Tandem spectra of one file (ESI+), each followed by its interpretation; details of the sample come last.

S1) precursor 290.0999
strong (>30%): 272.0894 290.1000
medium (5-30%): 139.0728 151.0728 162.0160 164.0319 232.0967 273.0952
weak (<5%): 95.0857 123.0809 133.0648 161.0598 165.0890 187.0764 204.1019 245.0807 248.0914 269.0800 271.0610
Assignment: C13H17NNaO5+; most likely C13H17NO5 as [M+Na]+. No structure assigned. Confidence 0.99. It comes off at 2.2 min.
Peak formulas, by exact mass: 139.0728 C6H12NaO2+; 151.0728 C7H12NaO2+; 161.0598 C10H9O2+; 162.0160 C6H5NNaO3+; 164.0319 C6H7NNaO3+; 232.0967 C13H14NO3+ loss of H3NaO2; 272.0894 C13H15NNaO4+ loss of H2O; 290.1000 precursor

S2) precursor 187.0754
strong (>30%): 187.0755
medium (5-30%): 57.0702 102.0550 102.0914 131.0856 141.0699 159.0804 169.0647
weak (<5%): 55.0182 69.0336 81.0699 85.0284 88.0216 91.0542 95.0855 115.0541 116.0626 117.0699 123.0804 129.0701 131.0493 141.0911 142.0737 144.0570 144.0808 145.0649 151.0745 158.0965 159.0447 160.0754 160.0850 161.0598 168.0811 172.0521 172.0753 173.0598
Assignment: Composition C12H11O2+; not identified further. Confidence 1.00. It comes off at 2.2 min.
Peak formulas, by exact mass: 69.0336 C4H5O+; 85.0284 C4H5O2+; 91.0542 C7H7+ loss of C5H4O2; 115.0541 C9H7+ loss of C3H4O2; 117.0699 C9H9+ loss of C3H2O2; 129.0701 C10H9+ loss of C2H2O2; 131.0493 C9H7O+ loss of C3H4O; 131.0856 C10H11+ loss of C2O2; 141.0699 C11H9+ loss of CH2O2; 144.0570 C10H8O+•; 145.0649 C10H9O+ loss of C2H2O; 159.0447 C10H7O2+ loss of C2H4; 159.0804 C11H11O+ loss of CO; 161.0598 C10H9O2+ loss of C2H2; 169.0647 C12H9O+ loss of H2O; 187.0755 precursor

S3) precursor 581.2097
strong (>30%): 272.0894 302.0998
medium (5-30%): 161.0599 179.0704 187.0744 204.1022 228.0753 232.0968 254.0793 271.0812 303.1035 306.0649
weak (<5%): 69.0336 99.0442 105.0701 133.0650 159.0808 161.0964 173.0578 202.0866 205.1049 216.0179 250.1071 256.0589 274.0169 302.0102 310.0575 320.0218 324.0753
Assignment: Composition C28H34N2NaO10+; not identified further. This ion alone may not settle the call. Confidence 0.95. It comes off at 2.2 min.
Peak formulas, by exact mass: 133.0650 C9H9O+; 161.0599 C10H9O2+; 179.0704 C10H11O3+; 202.0866 C12H12NO2+; 204.1022 C12H14NO2+; 232.0968 C13H14NO3+; 254.0793 C13H13NNaO3+; 271.0812 C12H15O7+; 272.0894 C13H15NNaO4+; 274.0169 C7H9NNaO9+; 302.0998 C14H17NNaO5+

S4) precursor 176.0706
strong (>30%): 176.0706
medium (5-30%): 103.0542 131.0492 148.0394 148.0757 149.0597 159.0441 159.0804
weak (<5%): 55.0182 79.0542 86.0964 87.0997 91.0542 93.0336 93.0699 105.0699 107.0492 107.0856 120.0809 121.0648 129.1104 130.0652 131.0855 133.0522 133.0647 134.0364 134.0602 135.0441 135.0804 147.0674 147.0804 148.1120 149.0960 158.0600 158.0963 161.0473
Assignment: Composition C10H10NO2+; not identified further. Confidence 0.99. It comes off at 2.3 min.
Peak formulas, by exact mass: 55.0182 C3H3O+; 79.0542 C6H7+ loss of C4H3NO2; 91.0542 C7H7+ loss of C3H3NO2; 93.0336 C6H5O+ loss of C4H5NO; 93.0699 C7H9+ loss of C3HNO2; 103.0542 C8H7+ loss of C2H3NO2; 105.0699 C8H9+ loss of C2HNO2; 107.0492 C7H7O+ loss of C3H3NO; 120.0809 C8H10N+ loss of C2O2; 121.0648 C8H9O+ loss of C2HNO; 130.0652 C9H8N+ loss of CH2O2; 131.0492 C9H7O+ loss of CH3NO; 133.0647 C9H9O+ loss of HNCO; 134.0364 C8H6O2+•; 134.0602 C8H8NO+ loss of C2H2O; 135.0441 C8H7O2+ loss of C2H3N; 148.0394 C8H6NO2+ loss of C2H4; 148.0757 C9H10NO+ loss of CO; 149.0597 C9H9O2+ loss of HCN; 158.0600 C10H8NO+ loss of H2O; 159.0441 C10H7O2+ loss of NH3; 176.0706 precursor

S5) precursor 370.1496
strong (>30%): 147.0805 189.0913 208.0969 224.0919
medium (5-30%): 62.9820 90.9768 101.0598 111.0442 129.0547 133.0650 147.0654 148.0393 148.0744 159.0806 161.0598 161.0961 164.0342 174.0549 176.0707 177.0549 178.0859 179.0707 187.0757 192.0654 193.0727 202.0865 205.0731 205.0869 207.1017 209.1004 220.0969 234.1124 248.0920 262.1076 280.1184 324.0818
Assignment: Ion formula probably C17H24NO8+. Confidence 0.78. It comes off at 2.3 min.
Peak formulas, by exact mass: 101.0598 C5H9O2+; 111.0442 C6H7O2+; 129.0547 C6H9O3+; 133.0650 C9H9O+; 147.0654 C6H11O4+; 147.0805 C10H11O+; 148.0393 C8H6NO2+; 159.0806 C11H11O+; 161.0598 C10H9O2+; 161.0961 C11H13O+; 164.0342 C8H6NO3+; 174.0549 C10H8NO2+; 176.0707 C10H10NO2+; 177.0549 C10H9O3+; 178.0859 C10H12NO2+; 179.0707 C10H11O3+; 187.0757 C12H11O2+; 189.0913 C12H13O2+; 192.0654 C10H10NO3+; 202.0865 C12H12NO2+; 205.0869 C12H13O3+; 207.1017 C12H15O3+; 208.0969 C11H14NO3+; 220.0969 C12H14NO3+; 224.0919 C11H14NO4+; 234.1124 C13H16NO3+; 248.0920 C13H14NO4+; 262.1076 C14H16NO4+; 280.1184 C14H18NO5+ loss of C3H6O3

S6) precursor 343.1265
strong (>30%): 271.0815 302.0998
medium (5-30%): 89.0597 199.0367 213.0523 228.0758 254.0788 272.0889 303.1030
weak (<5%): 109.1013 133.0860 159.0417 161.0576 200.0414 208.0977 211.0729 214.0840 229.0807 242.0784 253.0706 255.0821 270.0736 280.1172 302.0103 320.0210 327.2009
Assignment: Composition C16H20N2NaO5+; not identified further. This ion alone may not settle the call. Confidence 0.94. It comes off at 2.4 min.
Peak formulas, by exact mass: 89.0597 C4H9O2+; 133.0860 C6H13O3+; 161.0576 C8H10NaO2+; 199.0367 C10H8NaO3+; 213.0523 C11H10NaO3+; 228.0758 C12H13NaO3+•; 254.0788 C13H13NNaO3+ loss of C3H7NO2; 271.0815 C13H14NNaO4+•; 272.0889 C13H15NNaO4+ loss of C3H5NO; 302.0998 C14H17NNaO5+ loss of C2H3N

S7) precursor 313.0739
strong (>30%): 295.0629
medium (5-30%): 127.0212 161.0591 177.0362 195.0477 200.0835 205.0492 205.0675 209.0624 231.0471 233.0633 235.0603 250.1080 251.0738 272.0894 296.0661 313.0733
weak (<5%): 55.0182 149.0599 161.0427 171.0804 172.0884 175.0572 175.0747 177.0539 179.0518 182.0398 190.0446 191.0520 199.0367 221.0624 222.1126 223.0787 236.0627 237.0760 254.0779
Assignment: C14H17O6S+; most likely C14H16O6S as [M+H]+. No structure assigned. Confidence 0.96. It comes off at 2.4 min.
Peak formulas, by exact mass: 127.0212 C6H7OS+; 161.0591 C10H9O2+; 175.0572 C11H11S+; 177.0362 C10H9OS+; 195.0477 C10H11O2S+; 200.0835 C13H12O2+•; 205.0492 C11H9O4+; 205.0675 C12H13OS+; 209.0624 C11H13O2S+; 221.0624 C12H13O2S+ loss of C2H4O4; 231.0471 C13H11O2S+ loss of CH6O4; 233.0633 C13H13O2S+ loss of CH4O4; 235.0603 C12H11O5+ loss of C2H6OS; 251.0738 C13H15O3S+ loss of CH2O3; 295.0629 C14H15O5S+ loss of H2O; 313.0733 precursor

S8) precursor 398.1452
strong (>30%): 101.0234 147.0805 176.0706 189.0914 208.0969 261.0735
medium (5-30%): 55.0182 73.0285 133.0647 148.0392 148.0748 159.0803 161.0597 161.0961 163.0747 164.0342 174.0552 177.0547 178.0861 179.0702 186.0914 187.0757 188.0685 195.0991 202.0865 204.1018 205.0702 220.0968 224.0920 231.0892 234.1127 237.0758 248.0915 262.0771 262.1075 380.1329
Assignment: C18H24NO9+; most likely C18H23NO9 as [M+H]+. No structure assigned. Confidence 0.96. It comes off at 2.5 min.
Peak formulas, by exact mass: 55.0182 C3H3O+; 73.0285 C3H5O2+; 101.0234 C4H5O3+; 133.0647 C9H9O+; 147.0805 C10H11O+; 148.0392 C8H6NO2+; 148.0748 C9H10NO+; 159.0803 C11H11O+; 161.0597 C10H9O2+; 161.0961 C11H13O+; 163.0747 C10H11O2+; 164.0342 C8H6NO3+; 174.0552 C10H8NO2+; 176.0706 C10H10NO2+; 177.0547 C10H9O3+; 178.0861 C10H12NO2+; 179.0702 C10H11O3+; 186.0914 C12H12NO+; 187.0757 C12H11O2+; 189.0914 C12H13O2+; 202.0865 C12H12NO2+; 204.1018 C12H14NO2+; 205.0702 C8H13O6+; 208.0969 C11H14NO3+; 220.0968 C12H14NO3+; 224.0920 C11H14NO4+; 234.1127 C13H16NO3+; 237.0758 C12H13O5+; 248.0915 C13H14NO4+; 262.1075 C14H16NO4+; 380.1329 C18H22NO8+ loss of H2O

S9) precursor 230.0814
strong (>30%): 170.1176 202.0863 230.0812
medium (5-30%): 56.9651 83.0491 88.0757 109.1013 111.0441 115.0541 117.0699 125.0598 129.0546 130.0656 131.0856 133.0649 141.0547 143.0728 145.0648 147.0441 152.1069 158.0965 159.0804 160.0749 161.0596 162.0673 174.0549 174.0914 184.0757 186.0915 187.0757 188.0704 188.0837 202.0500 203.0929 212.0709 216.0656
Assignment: Composition C13H12NO3+; not identified further. May be an in-source fragment. Confidence 1.00. It comes off at 2.6 min.
Peak formulas, by exact mass: 83.0491 C5H7O+; 111.0441 C6H7O2+; 115.0541 C9H7+; 117.0699 C9H9+; 125.0598 C7H9O2+; 130.0656 C9H8N+; 131.0856 C10H11+ loss of C3HNO3; 133.0649 C9H9O+ loss of C4H3NO2; 141.0547 C7H9O3+ loss of C6H3N; 143.0728 C10H9N+•; 145.0648 C10H9O+ loss of C3H3NO2; 147.0441 C9H7O2+ loss of C4H5NO; 158.0965 C11H12N+ loss of C2O3; 159.0804 C11H11O+ loss of C2HNO2; 160.0749 C10H10NO+ loss of C3H2O2; 161.0596 C10H9O2+ loss of C3H3NO; 174.0549 C10H8NO2+ loss of C3H4O; 174.0914 C11H12NO+ loss of C2O2; 184.0757 C12H10NO+ loss of CH2O2; 186.0915 C12H12NO+ loss of CO2; 187.0757 C12H11O2+ loss of HNCO; 188.0704 C11H10NO2+ loss of C2H2O; 188.0837 C12H12O2+•; 202.0500 C11H8NO3+ loss of C2H4; 202.0863 C12H12NO2+ loss of CO; 212.0709 C13H10NO2+ loss of H2O; 216.0656 C12H10NO3+ loss of CH2; 230.0812 precursor

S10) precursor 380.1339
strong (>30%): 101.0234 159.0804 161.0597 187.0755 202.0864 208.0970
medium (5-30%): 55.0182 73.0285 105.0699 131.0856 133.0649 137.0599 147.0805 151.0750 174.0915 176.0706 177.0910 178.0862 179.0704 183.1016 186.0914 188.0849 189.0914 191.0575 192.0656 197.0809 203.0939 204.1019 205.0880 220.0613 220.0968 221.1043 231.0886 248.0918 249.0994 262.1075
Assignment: Composition C18H22NO8+; not identified further. Confidence 0.98. It comes off at 2.6 min.
Peak formulas, by exact mass: 55.0182 C3H3O+; 73.0285 C3H5O2+; 101.0234 C4H5O3+; 105.0699 C8H9+; 131.0856 C10H11+; 133.0649 C9H9O+; 137.0599 C8H9O2+; 147.0805 C10H11O+; 151.0750 C9H11O2+; 159.0804 C11H11O+; 161.0597 C10H9O2+; 174.0915 C11H12NO+; 176.0706 C10H10NO2+; 177.0910 C11H13O2+; 178.0862 C10H12NO2+; 179.0704 C10H11O3+; 183.1016 C10H15O3+; 186.0914 C12H12NO+; 187.0755 C12H11O2+; 189.0914 C12H13O2+; 191.0575 C10H9NO3+•; 192.0656 C10H10NO3+; 197.0809 C10H13O4+; 202.0864 C12H12NO2+; 203.0939 C12H13NO2+•; 204.1019 C12H14NO2+; 205.0880 C15H11N+•; 208.0970 C11H14NO3+; 220.0613 C11H10NO4+; 220.0968 C12H14NO3+; 221.1043 C12H15NO3+•; 231.0886 C13H13NO3+•; 248.0918 C13H14NO4+; 249.0994 C13H15NO4+•; 262.1075 C14H16NO4+

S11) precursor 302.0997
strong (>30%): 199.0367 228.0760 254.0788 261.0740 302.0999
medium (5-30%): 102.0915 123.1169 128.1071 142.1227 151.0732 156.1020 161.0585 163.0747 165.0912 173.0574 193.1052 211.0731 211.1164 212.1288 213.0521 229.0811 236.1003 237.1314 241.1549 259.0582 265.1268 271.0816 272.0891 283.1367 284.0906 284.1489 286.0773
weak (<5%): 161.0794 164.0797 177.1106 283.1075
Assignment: C14H17NNaO5+; most likely C14H17NO5 as [M+Na]+. No structure assigned. Confidence 0.94. It comes off at 2.6 min.
Peak formulas, by exact mass: 102.0915 C5H12NO+; 123.1169 C9H15+; 128.1071 C7H14NO+; 151.0732 C7H12NaO2+; 156.1020 C8H14NO2+; 163.0747 C10H11O2+; 165.0912 C10H13O2+; 173.0574 C9H10NaO2+; 199.0367 C10H8NaO3+; 211.0731 C12H12NaO2+ loss of C2H5NO3; 213.0521 C11H10NaO3+ loss of C3H7NO2; 228.0760 C12H13NaO3+•; 254.0788 C13H13NNaO3+ loss of CH4O2; 259.0582 C12H12NaO5+ loss of C2H5N; 261.0740 C12H14NaO5+ loss of C2H3N; 271.0816 C13H14NNaO4+•; 272.0891 C13H15NNaO4+ loss of CH2O; 302.0999 precursor
Structure candidates for C14H17NO5 [M+Na]+, most likely first: 24% C=C1C(O)C2(C(=O)N1OC)C(=CCC)C=CC(=O)C2O; 8% CCC=C1C=CC(=O)C(O)C12C(=O)N(OC)C1(C)OC21; 3% C=C1C2OC3(O)CC4OC3C2(C(=O)N1OC)C4C=CC; 65% other

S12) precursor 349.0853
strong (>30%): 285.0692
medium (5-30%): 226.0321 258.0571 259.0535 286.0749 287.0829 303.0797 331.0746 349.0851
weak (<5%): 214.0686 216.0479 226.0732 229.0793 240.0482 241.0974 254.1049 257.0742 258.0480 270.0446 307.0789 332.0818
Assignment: C16H17N2O5S+; most likely C16H16N2O5S as [M+H]+. No structure assigned. Confidence 0.93. It comes off at 2.7 min.
Peak formulas, by exact mass: 226.0321 C13H8NOS+; 241.0974 C14H13N2O2+; 259.0535 C13H11N2O2S+ loss of C3H6O3; 285.0692 C15H13N2O2S+ loss of CH2O2 + H2O; 303.0797 C15H15N2O3S+ loss of CH2O2; 331.0746 C16H15N2O4S+ loss of H2O; 349.0851 precursor

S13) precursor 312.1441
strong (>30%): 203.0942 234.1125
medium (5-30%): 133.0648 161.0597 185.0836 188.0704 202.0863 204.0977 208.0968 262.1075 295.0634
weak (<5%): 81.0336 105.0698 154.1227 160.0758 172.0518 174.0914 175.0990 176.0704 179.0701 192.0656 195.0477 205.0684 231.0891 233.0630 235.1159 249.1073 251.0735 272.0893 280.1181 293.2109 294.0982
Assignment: C15H22NO6+; most likely C15H21NO6 as [M+H]+. No structure assigned. Confidence 0.94. It comes off at 2.7 min.
Peak formulas, by exact mass: 133.0648 C9H9O+; 160.0758 C10H10NO+; 161.0597 C10H9O2+; 202.0863 C12H12NO2+; 203.0942 C12H13NO2+•; 208.0968 C11H14NO3+; 234.1125 C13H16NO3+ loss of C2H6O3; 262.1075 C14H16NO4+ loss of CH6O2; 280.1181 C14H18NO5+ loss of CH4O
Structure candidates for C15H21NO6 [M+H]+, most likely first: 18% Spirostaphylotrichin X, CCC=C1C=CC(=O)C(O)C12C(=O)N(OC)C(C)(OC)C2O; 82% other

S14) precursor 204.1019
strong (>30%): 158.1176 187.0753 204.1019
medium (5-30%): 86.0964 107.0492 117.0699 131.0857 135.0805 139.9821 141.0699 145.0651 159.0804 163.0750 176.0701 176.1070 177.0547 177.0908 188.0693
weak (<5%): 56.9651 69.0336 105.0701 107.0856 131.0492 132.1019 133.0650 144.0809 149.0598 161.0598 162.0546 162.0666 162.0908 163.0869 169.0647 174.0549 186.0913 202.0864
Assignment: Composition C12H14NO2+; not identified further. Confidence 0.94. It comes off at 2.8 min.
Peak formulas, by exact mass: 69.0336 C4H5O+; 105.0701 C8H9+ loss of C4H5NO2; 107.0492 C7H7O+ loss of C5H7NO; 107.0856 C8H11+ loss of C4H3NO2; 117.0699 C9H9+ loss of C3H5NO2; 131.0492 C9H7O+ loss of C3H7NO; 131.0857 C10H11+ loss of C2H3NO2; 133.0650 C9H9O+ loss of C3H5NO; 135.0805 C9H11O+ loss of C3H3NO; 141.0699 C11H9+ loss of CH5NO2; 144.0809 C10H10N+ loss of C2H4O2; 145.0651 C10H9O+ loss of C2H5NO; 149.0598 C9H9O2+ loss of C3H5N; 159.0804 C11H11O+ loss of CH3NO; 161.0598 C10H9O2+ loss of C2H5N; 162.0546 C9H8NO2+ loss of C3H6; 162.0908 C10H12NO+ loss of C2H2O; 163.0750 C10H11O2+ loss of C2H3N; 169.0647 C12H9O+ loss of H2O + NH3; 174.0549 C10H8NO2+ loss of C2H6; 176.0701 C10H10NO2+ loss of C2H4; 176.1070 C11H14NO+ loss of CO; 177.0908 C11H13O2+ loss of HCN; 186.0913 C12H12NO+ loss of H2O; 187.0753 C12H11O2+ loss of NH3; 204.1019 precursor

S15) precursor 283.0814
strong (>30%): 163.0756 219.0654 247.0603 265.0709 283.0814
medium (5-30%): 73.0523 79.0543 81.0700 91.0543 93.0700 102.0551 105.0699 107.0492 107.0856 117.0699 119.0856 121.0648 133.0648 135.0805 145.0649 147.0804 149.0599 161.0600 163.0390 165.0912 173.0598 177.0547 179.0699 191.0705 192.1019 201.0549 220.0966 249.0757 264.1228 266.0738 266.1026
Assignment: C13H15O7+; most likely C13H14O7 as [M+H]+. No structure assigned. Confidence 0.94. It comes off at 2.8 min.
Peak formulas, by exact mass: 79.0543 C6H7+; 81.0700 C6H9+; 91.0543 C7H7+; 93.0700 C7H9+; 105.0699 C8H9+; 107.0492 C7H7O+; 107.0856 C8H11+; 117.0699 C9H9+; 119.0856 C9H11+; 121.0648 C8H9O+; 133.0648 C9H9O+; 135.0805 C9H11O+; 145.0649 C10H9O+; 147.0804 C10H11O+; 149.0599 C9H9O2+; 161.0600 C10H9O2+; 163.0390 C9H7O3+; 163.0756 C10H11O2+; 165.0912 C10H13O2+; 173.0598 C11H9O2+; 177.0547 C10H9O3+; 179.0699 C10H11O3+; 191.0705 C11H11O3+ loss of C2H4O4; 201.0549 C12H9O3+ loss of CH6O4; 219.0654 C12H11O4+ loss of CH2O2 + H2O; 247.0603 C13H11O5+ loss of 2 H2O; 265.0709 C13H13O6+ loss of H2O; 283.0814 precursor

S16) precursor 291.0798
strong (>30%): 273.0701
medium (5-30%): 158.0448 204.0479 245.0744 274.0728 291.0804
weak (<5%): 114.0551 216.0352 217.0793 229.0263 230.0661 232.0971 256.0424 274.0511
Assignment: Composition C14H15N2O3S+; not identified further. Confidence 0.95. It comes off at 2.9 min.
Peak formulas, by exact mass: 114.0551 C5H8NO2+; 204.0479 C11H10NOS+ loss of C3H5NO2; 245.0744 C13H13N2OS+ loss of CH2O2; 273.0701 C14H13N2O2S+ loss of H2O; 291.0804 precursor

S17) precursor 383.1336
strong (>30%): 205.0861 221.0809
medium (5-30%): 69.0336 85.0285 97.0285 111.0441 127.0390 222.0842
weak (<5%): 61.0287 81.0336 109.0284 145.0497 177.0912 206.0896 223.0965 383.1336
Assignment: Ion formula probably C18H23O9+. Confidence 0.80. It comes off at 2.9 min.
Peak formulas, by exact mass: 69.0336 C4H5O+; 85.0285 C4H5O2+; 97.0285 C5H5O2+; 111.0441 C6H7O2+; 127.0390 C6H7O3+; 205.0861 C12H13O3+; 221.0809 C12H13O4+; 383.1336 precursor

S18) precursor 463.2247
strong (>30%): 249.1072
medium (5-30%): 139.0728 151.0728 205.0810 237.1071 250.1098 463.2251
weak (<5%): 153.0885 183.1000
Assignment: Not annotated. It comes off at 2.9 min.

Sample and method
Sample origin: Alternaria
Mass spectrometer: Q Exactive
Extract: ethyl acetate
Material: fungal culture extract
Time: 3 weeks
Method: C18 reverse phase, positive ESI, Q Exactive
Study: Chemical and Genetic Fungal Diversity
